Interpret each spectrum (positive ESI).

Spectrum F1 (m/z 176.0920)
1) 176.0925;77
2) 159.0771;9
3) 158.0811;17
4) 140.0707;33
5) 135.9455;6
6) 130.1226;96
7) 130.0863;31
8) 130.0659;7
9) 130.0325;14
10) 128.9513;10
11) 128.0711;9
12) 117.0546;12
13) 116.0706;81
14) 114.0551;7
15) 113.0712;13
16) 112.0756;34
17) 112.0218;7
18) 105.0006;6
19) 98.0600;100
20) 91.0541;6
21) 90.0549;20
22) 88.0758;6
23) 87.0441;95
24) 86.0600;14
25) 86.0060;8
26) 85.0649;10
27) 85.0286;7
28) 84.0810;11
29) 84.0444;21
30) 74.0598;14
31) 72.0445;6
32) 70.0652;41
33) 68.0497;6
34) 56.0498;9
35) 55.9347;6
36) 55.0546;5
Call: C7H14NO4+; most likely C7H13NO4 as [M+H]+. No structure assigned. Class: Carboxylic acids and derivatives. Estimated probability 0.95. It comes off at 1.1 min.
Peak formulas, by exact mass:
176.0925: C7H14NO4+ precursor
158.0811: C7H12NO3+ (H2O lost)
140.0707: C7H10NO2+ (2 H2O lost)
130.0863: C6H12NO2+ (CH2O2 lost)
128.0711: C6H10NO2+ (CH4O2 lost)
117.0546: C5H9O3+ (C2H5NO lost)
116.0706: C5H10NO2+ (C2H4O2 lost)
114.0551: C5H8NO2+ (C2H6O2 lost)
112.0756: C6H10NO+ (CH2O2 + H2O lost)
98.0600: C5H8NO+ (C2H6O3 lost)
90.0549: C3H8NO2+ (C4H6O2 lost)
88.0758: C4H10NO+ (C3H4O3 lost)
87.0441: C4H7O2+ (C3H7NO2 lost)
86.0600: C4H8NO+ (C3H6O3 lost)
85.0649: C5H9O+ (C2H5NO3 lost)
85.0286: C4H5O2+ (C3H9NO2 lost)
84.0810: C5H10N+ (C2H4O4 lost)
84.0444: C4H6NO+ (C3H8O3 lost)
74.0598: C3H8NO+
72.0445: C3H6NO+
70.0652: C4H8N+
68.0497: C4H6N+
56.0498: C3H6N+
55.0546: C4H7+
Candidates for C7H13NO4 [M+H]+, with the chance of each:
Spermidic acid, O=C(O)CCCNCCC(=O)O: 0.41
4-(1-carboxyethylamino)butanoic acid, CC(NCCCC(=O)O)C(=O)O: 0.03
not listed: 0.56

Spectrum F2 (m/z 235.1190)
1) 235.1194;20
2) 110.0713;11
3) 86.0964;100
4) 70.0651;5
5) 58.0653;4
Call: The ion is C11H15N4O2+. Class: Carboxylic acids and derivatives. Estimated probability 0.94. It comes off at 1.2 min.
Peak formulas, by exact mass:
235.1194: C11H15N4O2+ precursor
110.0713: C5H8N3+
86.0964: C5H12N+
70.0651: C4H8N+
58.0653: C3H8N+

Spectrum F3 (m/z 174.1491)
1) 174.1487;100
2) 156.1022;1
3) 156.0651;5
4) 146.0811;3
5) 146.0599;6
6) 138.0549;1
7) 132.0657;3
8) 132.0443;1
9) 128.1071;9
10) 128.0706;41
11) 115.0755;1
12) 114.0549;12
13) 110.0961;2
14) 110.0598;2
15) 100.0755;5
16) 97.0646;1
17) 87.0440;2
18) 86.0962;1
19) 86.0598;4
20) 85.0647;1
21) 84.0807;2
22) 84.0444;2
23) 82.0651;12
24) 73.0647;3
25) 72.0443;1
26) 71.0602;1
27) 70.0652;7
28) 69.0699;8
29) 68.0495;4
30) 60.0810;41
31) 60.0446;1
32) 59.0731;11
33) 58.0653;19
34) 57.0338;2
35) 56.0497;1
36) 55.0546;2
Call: The ion is C9H20NO2+. Estimated probability 0.98. It comes off at 1.2 min.
Peak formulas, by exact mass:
174.1487: C9H20NO2+ precursor
128.1071: C7H14NO+ (C2H6O lost)
110.0961: C7H12N+ (C2H8O2 lost)
100.0755: C5H10NO+ (C4H10O lost)
87.0440: C4H7O2+ (C5H13N lost)
86.0598: C4H8NO+ (C5H12O lost)
84.0807: C5H10N+ (C4H10O2 lost)
84.0444: C4H6NO+ (C5H14O lost)
82.0651: C5H8N+ (C4H12O2 lost)
73.0647: C4H9O+
70.0652: C4H8N+
69.0699: C5H9+
68.0495: C4H6N+
60.0810: C3H10N+
58.0653: C3H8N+
57.0338: C3H5O+
55.0546: C4H7+

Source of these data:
Species: Mus musculus
Mass spectrometer: Q Exactive
Study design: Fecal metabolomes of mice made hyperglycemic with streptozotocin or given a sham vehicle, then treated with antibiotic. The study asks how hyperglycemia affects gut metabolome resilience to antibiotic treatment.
Strain: C57BL/6J
Material: feces
Method: Q Exactive
Project: Hyperglycemic Gut Antibiotic Resilience
Keywords: amoxicillin, streptozotocin, mice, hyperglycemia
